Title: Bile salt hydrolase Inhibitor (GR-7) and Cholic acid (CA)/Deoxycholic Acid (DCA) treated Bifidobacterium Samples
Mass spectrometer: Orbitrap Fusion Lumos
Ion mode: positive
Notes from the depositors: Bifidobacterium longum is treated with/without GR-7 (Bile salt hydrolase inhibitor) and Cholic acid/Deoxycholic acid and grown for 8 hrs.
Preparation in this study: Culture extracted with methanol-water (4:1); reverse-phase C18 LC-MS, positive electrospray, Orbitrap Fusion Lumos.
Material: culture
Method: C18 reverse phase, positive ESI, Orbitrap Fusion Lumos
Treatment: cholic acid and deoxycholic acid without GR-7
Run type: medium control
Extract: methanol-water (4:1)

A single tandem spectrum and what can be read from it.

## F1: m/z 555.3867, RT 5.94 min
strong (>30%): 215.1393 [C10H19N2O3+] 555.3884 [C27H51N6O6+ (precursor)]
medium (5-30%): 84.0808 [C5H10N+] 86.0964 [C5H12N+] 129.1023 [C6H13N2O+] 183.1494 [C10H19N2O+] 197.1652 [C11H21N2O+] 210.1603 [C11H20N3O+] 211.1444 [C11H19N2O2+] 313.2605 [C16H33N4O2+] 323.2449 328.2234 [C16H30N3O4+] 341.2556
weak (<5%): 324.2289 [C17H30N3O3+]
Which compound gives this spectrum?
Likely formula C27H50N6O6 ([M+H]+, ion C27H51N6O6+). Class: Polypeptides.
